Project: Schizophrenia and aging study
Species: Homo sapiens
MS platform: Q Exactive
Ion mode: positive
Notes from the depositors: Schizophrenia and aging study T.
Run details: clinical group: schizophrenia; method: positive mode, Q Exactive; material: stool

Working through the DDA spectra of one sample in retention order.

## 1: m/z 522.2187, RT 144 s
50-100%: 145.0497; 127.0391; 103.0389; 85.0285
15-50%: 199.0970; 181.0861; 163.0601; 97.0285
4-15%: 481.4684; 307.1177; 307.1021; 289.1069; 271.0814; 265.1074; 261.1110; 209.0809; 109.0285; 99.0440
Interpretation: C22H36NO13+; most likely C22H32O13 as [M+NH4]+. No structure assigned. Estimated probability 0.97.
Peaks:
307.1021: C12H19O9+
271.0814: C12H15O7+
265.1074: C14H17O5+
209.0809: C11H13O4+
199.0970: C10H15O4+
181.0861: C10H13O3+
163.0601: C6H11O5+
145.0497: C6H9O4+
127.0391: C6H7O3+
109.0285: C6H5O2+
103.0389: C4H7O3+
99.0440: C5H7O2+
97.0285: C5H5O2+
85.0285: C4H5O2+

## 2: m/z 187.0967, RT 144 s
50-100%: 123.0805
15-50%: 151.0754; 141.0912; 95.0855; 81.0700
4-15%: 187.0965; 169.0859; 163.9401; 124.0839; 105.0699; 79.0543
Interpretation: The ion is C9H15O4+. Estimated probability 1.00.
Peaks:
187.0965: C9H15O4+ (precursor)
169.0859: C9H13O3+ (loss of H2O)
151.0754: C9H11O2+ (loss of 2 H2O)
141.0912: C8H13O2+ (loss of CH2O2)
123.0805: C8H11O+ (loss of CH2O2 + H2O)
105.0699: C8H9+ (loss of CH6O4)
95.0855: C7H11+ (loss of C2H4O4)
81.0700: C6H9+
79.0543: C6H7+

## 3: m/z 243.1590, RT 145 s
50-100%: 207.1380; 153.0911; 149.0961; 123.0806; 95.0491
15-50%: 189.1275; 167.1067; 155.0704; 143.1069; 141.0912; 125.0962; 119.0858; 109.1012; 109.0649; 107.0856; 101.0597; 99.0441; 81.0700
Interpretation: C13H23O4+; most likely C13H22O4 as [M+H]+. No structure assigned. Estimated probability 0.93.
Peaks:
207.1380: C13H19O2+ (loss of 2 H2O)
189.1275: C13H17O+ (loss of 3 H2O)
167.1067: C10H15O2+ (loss of C3H8O2)
155.0704: C8H11O3+ (loss of C5H12O)
153.0911: C9H13O2+ (loss of C4H10O2)
149.0961: C10H13O+ (loss of C3H10O3)
143.1069: C8H15O2+
141.0912: C8H13O2+
125.0962: C8H13O+
123.0806: C8H11O+
119.0858: C9H11+
109.1012: C8H13+
109.0649: C7H9O+
107.0856: C8H11+
101.0597: C5H9O2+
99.0441: C5H7O2+
95.0491: C6H7O+
81.0700: C6H9+

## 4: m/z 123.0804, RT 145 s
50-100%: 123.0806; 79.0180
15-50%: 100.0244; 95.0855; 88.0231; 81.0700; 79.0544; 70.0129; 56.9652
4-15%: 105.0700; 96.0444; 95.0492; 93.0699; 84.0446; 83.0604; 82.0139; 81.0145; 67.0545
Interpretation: C8H11O+; most likely C8H10O as [M+H]+. No structure assigned. Estimated probability 0.97.
Peaks:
123.0806: C8H11O+ (precursor)
105.0700: C8H9+ (loss of H2O)
95.0855: C7H11+ (loss of CO)
95.0492: C6H7O+ (loss of C2H4)
93.0699: C7H9+ (loss of CH2O)
81.0700: C6H9+ (loss of C2H2O)
79.0544: C6H7+ (loss of C2H4O)
79.0180: C5H3O+ (loss of C3H8)
67.0545: C5H7+ (loss of C3H4O)

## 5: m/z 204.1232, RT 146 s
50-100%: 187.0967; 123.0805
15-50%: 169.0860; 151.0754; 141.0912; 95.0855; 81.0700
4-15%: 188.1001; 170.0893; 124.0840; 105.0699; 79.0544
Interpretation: The ion is C9H18NO4+. Estimated probability 1.00.
Peaks:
187.0967: C9H15O4+ (loss of NH3)
169.0860: C9H13O3+ (loss of H2O + NH3)
151.0754: C9H11O2+ (loss of 2 H2O + NH3)
141.0912: C8H13O2+ (loss of CH5NO2)
123.0805: C8H11O+ (loss of CH7NO3)
105.0699: C8H9+ (loss of CH9NO4)
95.0855: C7H11+
81.0700: C6H9+
79.0544: C6H7+

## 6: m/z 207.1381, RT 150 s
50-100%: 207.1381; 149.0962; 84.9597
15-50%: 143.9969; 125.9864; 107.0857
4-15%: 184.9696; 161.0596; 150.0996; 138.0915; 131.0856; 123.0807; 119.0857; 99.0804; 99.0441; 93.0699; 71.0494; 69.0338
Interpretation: The ion is C13H19O2+. Estimated probability 1.00.
Peaks:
207.1381: C13H19O2+ (precursor)
149.0962: C10H13O+ (loss of C3H6O)
131.0856: C10H11+ (loss of C3H8O2)
123.0807: C8H11O+ (loss of C5H8O)
119.0857: C9H11+ (loss of C4H8O2)
107.0857: C8H11+
99.0804: C6H11O+
99.0441: C5H7O2+
93.0699: C7H9+
71.0494: C4H7O+
69.0338: C4H5O+

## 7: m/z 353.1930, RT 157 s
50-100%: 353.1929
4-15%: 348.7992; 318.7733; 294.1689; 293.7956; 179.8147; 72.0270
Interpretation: Unknown.

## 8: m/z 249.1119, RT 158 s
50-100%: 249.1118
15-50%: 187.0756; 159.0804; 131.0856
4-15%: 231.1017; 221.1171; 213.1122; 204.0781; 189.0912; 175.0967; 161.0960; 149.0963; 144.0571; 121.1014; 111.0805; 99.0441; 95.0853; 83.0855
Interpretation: The ion is C14H17O4+. Estimated probability 0.99.
Peaks:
249.1118: C14H17O4+ (precursor)
231.1017: C14H15O3+ (loss of H2O)
221.1171: C13H17O3+ (loss of CO)
204.0781: C12H12O3+•
189.0912: C12H13O2+ (loss of C2H4O2)
187.0756: C12H11O2+ (loss of C2H6O2)
161.0960: C11H13O+ (loss of C3H4O3)
159.0804: C11H11O+ (loss of C3H6O3)
149.0963: C10H13O+
144.0571: C10H8O+•
131.0856: C10H11+
121.1014: C9H13+
111.0805: C7H11O+
99.0441: C5H7O2+
95.0853: C7H11+
83.0855: C6H11+

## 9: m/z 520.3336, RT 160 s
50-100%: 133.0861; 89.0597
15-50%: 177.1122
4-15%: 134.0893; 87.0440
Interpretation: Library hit: undecaethylene glycol; C22H46O12; [M+NH4]+; OCCOCCOCCOCCOCCOCCOCCOCCOCCOCCOCCO.
Peaks:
177.1122: C8H17O4+ (piece *CCOCCOCCOCCO)
133.0861: C6H13O3+ (piece *CCOCCOCCO)
89.0597: C4H9O2+ (piece *CCOCCO)
87.0440: C4H7O2+

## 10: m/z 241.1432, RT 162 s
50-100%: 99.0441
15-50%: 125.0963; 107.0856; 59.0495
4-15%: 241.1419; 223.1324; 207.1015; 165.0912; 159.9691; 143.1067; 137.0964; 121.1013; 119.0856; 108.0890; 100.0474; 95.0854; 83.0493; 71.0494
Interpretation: The ion is C13H21O4+. Estimated probability 0.99.
Peaks:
241.1419: C13H21O4+ (precursor)
223.1324: C13H19O3+ (loss of H2O)
207.1015: C12H15O3+ (loss of CH6O)
165.0912: C10H13O2+ (loss of C3H8O2)
143.1067: C8H15O2+ (loss of C5H6O2)
137.0964: C9H13O+
125.0963: C8H13O+
121.1013: C9H13+
119.0856: C9H11+
107.0856: C8H11+
99.0441: C5H7O2+
95.0854: C7H11+
83.0493: C5H7O+
71.0494: C4H7O+
59.0495: C3H7O+

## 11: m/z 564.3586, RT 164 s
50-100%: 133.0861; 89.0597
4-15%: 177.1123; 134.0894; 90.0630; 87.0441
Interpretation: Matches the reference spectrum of dodecaethylene glycol. Formula C24H50O13, ion [M+NH4]+, structure OCCOCCOCCOCCOCCOCCOCCOCCOCCOCCOCCOCCO.
Peaks:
177.1123: C8H17O4+ (piece *CCOCCOCCOCCO)
133.0861: C6H13O3+ (piece *CCOCCOCCO)
89.0597: C4H9O2+ (piece *CCOCCO)
87.0441: C4H7O2+

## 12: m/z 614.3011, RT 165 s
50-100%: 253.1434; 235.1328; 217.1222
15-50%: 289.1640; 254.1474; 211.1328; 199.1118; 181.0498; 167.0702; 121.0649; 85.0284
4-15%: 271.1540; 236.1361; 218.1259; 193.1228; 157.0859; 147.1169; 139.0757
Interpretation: C26H48NO15+; most likely C26H44O15 as [M+NH4]+. No structure assigned. Estimated probability 0.99.
Peaks:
289.1640: C14H25O6+
271.1540: C14H23O5+
253.1434: C14H21O4+
235.1328: C14H19O3+
217.1222: C14H17O2+
211.1328: C12H19O3+
199.1118: C14H15O+
193.1228: C12H17O2+
181.0498: C9H9O4+
167.0702: C9H11O3+
157.0859: C8H13O3+
147.1169: C11H15+
139.0757: C8H11O2+
121.0649: C8H9O+
85.0284: C4H5O2+

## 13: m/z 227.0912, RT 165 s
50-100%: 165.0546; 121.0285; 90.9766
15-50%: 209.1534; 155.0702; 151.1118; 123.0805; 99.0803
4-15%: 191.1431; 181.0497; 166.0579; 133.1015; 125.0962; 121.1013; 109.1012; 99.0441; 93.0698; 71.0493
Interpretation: C11H15O5+; most likely C11H14O5 as [M+H]+. No structure assigned. Estimated probability 0.98.
Peaks:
181.0497: C9H9O4+ (loss of C2H6O)
165.0546: C9H9O3+ (loss of C2H6O2)
155.0702: C8H11O3+ (loss of C3H4O2)
125.0962: C8H13O+
123.0805: C8H11O+
121.1013: C9H13+
121.0285: C7H5O2+
109.1012: C8H13+
99.0803: C6H11O+
99.0441: C5H7O2+
93.0698: C7H9+
71.0493: C4H7O+

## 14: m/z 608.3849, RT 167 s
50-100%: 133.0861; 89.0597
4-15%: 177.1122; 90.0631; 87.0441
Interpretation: Level 3: C26H54O14 | [M+NH4]+ | HO-PEG13-OH or isomer | OCCOCCOCCOCCOCCOCCOCCOCCOCCOCCOCCOCCOCCO.
Peaks:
177.1122: C8H17O4+
133.0861: C6H13O3+
89.0597: C4H9O2+
87.0441: C4H7O2+

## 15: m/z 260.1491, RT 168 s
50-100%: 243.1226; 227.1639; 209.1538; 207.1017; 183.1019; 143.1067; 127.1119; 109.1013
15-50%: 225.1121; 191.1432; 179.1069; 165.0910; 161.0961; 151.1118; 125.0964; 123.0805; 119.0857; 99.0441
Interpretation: The ion is C12H22NO5+. Estimated probability 0.99.
Peaks:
243.1226: C12H19O5+ (loss of NH3)
225.1121: C12H17O4+ (loss of H2O + NH3)
207.1017: C12H15O3+ (loss of 2 H2O + NH3)
183.1019: C10H15O3+ (loss of C2H7NO2)
179.1069: C11H15O2+ (loss of CH7NO3)
165.0910: C10H13O2+ (loss of C2H9NO3)
161.0961: C11H13O+ (loss of CH9NO4)
151.1118: C10H15O+
143.1067: C8H15O2+
127.1119: C8H15O+
125.0964: C8H13O+
123.0805: C8H11O+
119.0857: C9H11+
109.1013: C8H13+
99.0441: C5H7O2+

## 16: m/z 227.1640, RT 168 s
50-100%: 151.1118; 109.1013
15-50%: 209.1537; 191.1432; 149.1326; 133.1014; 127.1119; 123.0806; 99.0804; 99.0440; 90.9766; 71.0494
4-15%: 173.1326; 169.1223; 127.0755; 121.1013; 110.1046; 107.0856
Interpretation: The ion is C13H23O3+. Estimated probability 1.00.
Peaks:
209.1537: C13H21O2+ (loss of H2O)
191.1432: C13H19O+ (loss of 2 H2O)
173.1326: C13H17+ (loss of 3 H2O)
169.1223: C10H17O2+ (loss of C3H6O)
151.1118: C10H15O+ (loss of C3H8O2)
149.1326: C11H17+ (loss of C2H6O3)
133.1014: C10H13+ (loss of C3H10O3)
127.1119: C8H15O+
127.0755: C7H11O2+
123.0806: C8H11O+
121.1013: C9H13+
109.1013: C8H13+
107.0856: C8H11+
99.0804: C6H11O+
99.0440: C5H7O2+
71.0494: C4H7O+

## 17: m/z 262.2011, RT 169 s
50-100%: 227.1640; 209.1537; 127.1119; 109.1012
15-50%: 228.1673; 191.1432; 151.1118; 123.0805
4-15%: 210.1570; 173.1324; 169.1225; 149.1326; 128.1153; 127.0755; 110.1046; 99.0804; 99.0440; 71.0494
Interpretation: C13H28NO4+; most likely C13H24O4 as [M+NH4]+. No structure assigned. Estimated probability 0.99.
Peaks:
227.1640: C13H23O3+ (loss of H2O + NH3)
209.1537: C13H21O2+ (loss of 2 H2O + NH3)
191.1432: C13H19O+ (loss of H9NO3)
173.1324: C13H17+ (loss of H11NO4)
169.1225: C10H17O2+ (loss of C3H11NO2)
151.1118: C10H15O+
149.1326: C11H17+
127.1119: C8H15O+
127.0755: C7H11O2+
123.0805: C8H11O+
109.1012: C8H13+
99.0804: C6H11O+
99.0440: C5H7O2+
71.0494: C4H7O+
Possible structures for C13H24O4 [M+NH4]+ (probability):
CC(=O)CCC(O)C1(C)CCC(C(C)(C)O)O1 0.11
other 0.89

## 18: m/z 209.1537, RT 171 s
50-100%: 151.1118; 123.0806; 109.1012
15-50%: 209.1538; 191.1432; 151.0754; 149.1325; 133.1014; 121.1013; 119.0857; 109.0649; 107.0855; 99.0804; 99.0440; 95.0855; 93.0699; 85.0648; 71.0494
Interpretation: The ion is C13H21O2+. Estimated probability 1.00.
Peaks:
209.1538: C13H21O2+ (precursor)
191.1432: C13H19O+ (loss of H2O)
151.1118: C10H15O+ (loss of C3H6O)
151.0754: C9H11O2+ (loss of C4H10)
149.1325: C11H17+ (loss of C2H4O2)
133.1014: C10H13+ (loss of C3H8O2)
123.0806: C8H11O+ (loss of C5H10O)
121.1013: C9H13+ (loss of C4H8O2)
119.0857: C9H11+ (loss of C4H10O2)
109.1012: C8H13+
109.0649: C7H9O+
107.0855: C8H11+
99.0804: C6H11O+
99.0440: C5H7O2+
95.0855: C7H11+
93.0699: C7H9+
85.0648: C5H9O+
71.0494: C4H7O+

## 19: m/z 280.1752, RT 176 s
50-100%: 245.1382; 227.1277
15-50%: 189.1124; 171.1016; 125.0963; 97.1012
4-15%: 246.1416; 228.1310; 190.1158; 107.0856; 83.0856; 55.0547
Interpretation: C12H26NO6+; most likely C12H22O6 as [M+NH4]+. No structure assigned. Estimated probability 1.00.
Peaks:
245.1382: C12H21O5+ (loss of H2O + NH3)
227.1277: C12H19O4+ (loss of 2 H2O + NH3)
189.1124: C9H17O4+ (loss of C3H9NO2)
171.1016: C9H15O3+
125.0963: C8H13O+
107.0856: C8H11+
97.1012: C7H13+
83.0856: C6H11+
55.0547: C4H7+

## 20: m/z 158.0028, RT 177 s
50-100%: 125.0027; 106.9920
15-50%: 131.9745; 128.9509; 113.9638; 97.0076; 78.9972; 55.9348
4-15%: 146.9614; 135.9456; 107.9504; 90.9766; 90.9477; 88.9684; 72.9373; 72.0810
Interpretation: Not annotated.

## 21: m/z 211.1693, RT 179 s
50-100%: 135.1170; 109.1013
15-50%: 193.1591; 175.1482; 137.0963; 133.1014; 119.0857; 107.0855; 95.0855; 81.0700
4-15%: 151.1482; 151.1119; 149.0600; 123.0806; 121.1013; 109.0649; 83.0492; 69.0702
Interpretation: The ion is C13H23O2+. Estimated probability 1.00.
Peaks:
193.1591: C13H21O+ (loss of H2O)
175.1482: C13H19+ (loss of 2 H2O)
151.1482: C11H19+ (loss of C2H4O2)
151.1119: C10H15O+ (loss of C3H8O)
137.0963: C9H13O+ (loss of C4H10O)
135.1170: C10H15+ (loss of C3H8O2)
133.1014: C10H13+ (loss of C3H10O2)
123.0806: C8H11O+ (loss of C5H12O)
121.1013: C9H13+ (loss of C4H10O2)
109.1013: C8H13+
109.0649: C7H9O+
107.0855: C8H11+
95.0855: C7H11+
83.0492: C5H7O+
81.0700: C6H9+
69.0702: C5H9+

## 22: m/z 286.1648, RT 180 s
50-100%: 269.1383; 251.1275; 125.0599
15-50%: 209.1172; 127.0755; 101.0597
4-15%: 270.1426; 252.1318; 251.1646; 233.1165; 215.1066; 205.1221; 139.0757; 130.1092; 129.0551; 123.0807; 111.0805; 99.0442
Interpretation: C14H24NO5+; most likely C14H20O5 as [M+NH4]+. No structure assigned. Estimated probability 0.96.
Peaks:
269.1383: C14H21O5+ (loss of NH3)
251.1275: C14H19O4+ (loss of H2O + NH3)
233.1165: C14H17O3+ (loss of 2 H2O + NH3)
215.1066: C14H15O2+ (loss of H9NO3)
209.1172: C12H17O3+ (loss of C2H7NO2)
205.1221: C13H17O2+ (loss of CH7NO3)
139.0757: C8H11O2+
129.0551: C6H9O3+
127.0755: C7H11O2+
125.0599: C7H9O2+
123.0807: C8H11O+
111.0805: C7H11O+
101.0597: C5H9O2+
99.0442: C5H7O2+
Possible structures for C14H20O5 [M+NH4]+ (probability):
CC1(C2CCC(C3(C)CCC(=O)O3)O2)CCC(=O)O1 0.47
other 0.53

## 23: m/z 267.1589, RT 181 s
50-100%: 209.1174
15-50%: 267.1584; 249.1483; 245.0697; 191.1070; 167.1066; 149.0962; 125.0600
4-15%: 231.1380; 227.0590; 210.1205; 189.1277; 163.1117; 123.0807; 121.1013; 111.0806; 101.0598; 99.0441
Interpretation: The ion is C15H23O4+. Estimated probability 1.00.
Peaks:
267.1584: C15H23O4+ (precursor)
249.1483: C15H21O3+ (loss of H2O)
231.1380: C15H19O2+ (loss of 2 H2O)
209.1174: C12H17O3+ (loss of C3H6O)
191.1070: C12H15O2+ (loss of C3H8O2)
189.1277: C13H17O+ (loss of C2H6O3)
167.1066: C10H15O2+
163.1117: C11H15O+
149.0962: C10H13O+
125.0600: C7H9O2+
123.0807: C8H11O+
121.1013: C9H13+
111.0806: C7H11O+
101.0598: C5H9O2+
99.0441: C5H7O2+

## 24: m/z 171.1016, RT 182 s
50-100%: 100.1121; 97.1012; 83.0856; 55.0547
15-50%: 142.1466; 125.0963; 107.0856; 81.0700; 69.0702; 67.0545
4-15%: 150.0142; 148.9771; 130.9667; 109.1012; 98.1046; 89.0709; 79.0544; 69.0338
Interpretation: C9H15O3+; most likely C9H14O3 as [M+H]+. No structure assigned. Estimated probability 0.76.
Peaks:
125.0963: C8H13O+ (loss of CH2O2)
109.1012: C8H13+ (loss of CH2O3)
107.0856: C8H11+ (loss of CH2O2 + H2O)
97.1012: C7H13+ (loss of C2H2O3)
83.0856: C6H11+ (loss of C3H4O3)
81.0700: C6H9+ (loss of C3H6O3)
79.0544: C6H7+ (loss of C3H8O3)
69.0702: C5H9+
69.0338: C4H5O+
67.0545: C5H7+
55.0547: C4H7+

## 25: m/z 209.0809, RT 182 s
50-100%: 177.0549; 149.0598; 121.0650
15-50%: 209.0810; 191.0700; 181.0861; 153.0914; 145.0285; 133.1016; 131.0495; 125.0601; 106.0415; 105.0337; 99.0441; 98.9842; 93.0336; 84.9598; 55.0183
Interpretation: The ion is C11H13O4+. Estimated probability 1.00.
Peaks:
209.0810: C11H13O4+ (precursor)
191.0700: C11H11O3+ (loss of H2O)
181.0861: C10H13O3+ (loss of CO)
177.0549: C10H9O3+ (loss of CH4O)
153.0914: C9H13O2+ (loss of C2O2)
149.0598: C9H9O2+ (loss of C2H4O2)
145.0285: C9H5O2+ (loss of C2H8O2)
131.0495: C9H7O+ (loss of C2H6O3)
125.0601: C7H9O2+ (loss of C4H4O2)
121.0650: C8H9O+ (loss of C3H4O3)
106.0415: C7H6O+•
105.0337: C7H5O+
99.0441: C5H7O2+
93.0336: C6H5O+
55.0183: C3H3O+

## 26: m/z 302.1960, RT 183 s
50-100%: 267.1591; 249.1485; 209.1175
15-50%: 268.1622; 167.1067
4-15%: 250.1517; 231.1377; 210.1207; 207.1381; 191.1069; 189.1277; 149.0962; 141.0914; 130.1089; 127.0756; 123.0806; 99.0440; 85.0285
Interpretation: C15H28NO5+; most likely C15H24O5 as [M+NH4]+. No structure assigned. Estimated probability 0.98.
Peaks:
267.1591: C15H23O4+ (loss of H2O + NH3)
249.1485: C15H21O3+ (loss of 2 H2O + NH3)
231.1377: C15H19O2+ (loss of H9NO3)
209.1175: C12H17O3+ (loss of C3H11NO2)
207.1381: C13H19O2+ (loss of C2H9NO3)
191.1069: C12H15O2+
189.1277: C13H17O+
167.1067: C10H15O2+
149.0962: C10H13O+
141.0914: C8H13O2+
127.0756: C7H11O2+
123.0806: C8H11O+
99.0440: C5H7O2+
85.0285: C4H5O2+

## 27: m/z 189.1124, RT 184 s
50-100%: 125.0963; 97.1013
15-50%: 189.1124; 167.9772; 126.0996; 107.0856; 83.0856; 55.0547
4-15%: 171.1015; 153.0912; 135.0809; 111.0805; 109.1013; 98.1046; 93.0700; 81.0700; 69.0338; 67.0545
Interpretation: Level 2: Azelaic acid | C9H16O4 | [M+H]+ | O=C(O)CCCCCCCC(=O)O.
Peaks:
189.1124: C9H17O4+ (precursor)
171.1015: C9H15O3+ (loss of H2O)
153.0912: C9H13O2+ (loss of 2 H2O)
135.0809: C9H11O+ (loss of 3 H2O)
125.0963: C8H13O+ (loss of CH2O2 + H2O)
111.0805: C7H11O+ (loss of C2H6O3)
109.1013: C8H13+ (loss of CH4O4)
107.0856: C8H11+ (loss of CH6O4)
97.1013: C7H13+ (loss of C2H4O4)
93.0700: C7H9+ (loss of C2H8O4)
83.0856: C6H11+
81.0700: C6H9+
69.0338: C4H5O+
67.0545: C5H7+
55.0547: C4H7+

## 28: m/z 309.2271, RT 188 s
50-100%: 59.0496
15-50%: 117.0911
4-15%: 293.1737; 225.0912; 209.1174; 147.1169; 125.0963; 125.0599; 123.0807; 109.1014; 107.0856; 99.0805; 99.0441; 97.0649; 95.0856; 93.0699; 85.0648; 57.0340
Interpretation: C15H33O6+; most likely C15H32O6 as [M+H]+. No structure assigned. Likely class: Organooxygen compounds. Estimated probability 0.99.
Peaks:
147.1169: C11H15+
125.0963: C8H13O+
125.0599: C7H9O2+
123.0807: C8H11O+
117.0911: C6H13O2+
109.1014: C8H13+
107.0856: C8H11+
99.0805: C6H11O+
99.0441: C5H7O2+
97.0649: C6H9O+
95.0856: C7H11+
93.0699: C7H9+
85.0648: C5H9O+
59.0496: C3H7O+
57.0340: C3H5O+
Possible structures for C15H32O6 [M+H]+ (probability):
PPG (5), CC(O)COC(C)COC(C)COC(C)COC(C)CO 0.20
other 0.80

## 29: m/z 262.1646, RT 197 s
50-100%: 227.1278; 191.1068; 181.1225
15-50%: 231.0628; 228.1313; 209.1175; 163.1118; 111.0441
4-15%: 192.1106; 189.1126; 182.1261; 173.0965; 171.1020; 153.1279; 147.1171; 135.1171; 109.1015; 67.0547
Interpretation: C12H24NO5+; most likely C12H20O5 as [M+NH4]+. No structure assigned. Estimated probability 0.96.
Peaks:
227.1278: C12H19O4+ (loss of H2O + NH3)
209.1175: C12H17O3+ (loss of 2 H2O + NH3)
191.1068: C12H15O2+ (loss of H9NO3)
189.1126: C9H17O4+ (loss of C3H7NO)
181.1225: C11H17O2+ (loss of CH7NO3)
173.0965: C12H13O+ (loss of H11NO4)
171.1020: C9H15O3+ (loss of C3H9NO2)
163.1118: C11H15O+ (loss of CH9NO4)
153.1279: C10H17O+
147.1171: C11H15+
135.1171: C10H15+
111.0441: C6H7O2+
109.1015: C8H13+
67.0547: C5H7+
Possible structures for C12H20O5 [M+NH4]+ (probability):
4-Oxododecanedioic acid, O=C(O)CCCCCCCC(=O)CCC(=O)O 0.30
6-Oxododecanedioic acid, O=C(O)CCCCCC(=O)CCCCC(=O)O 0.04
other 0.66
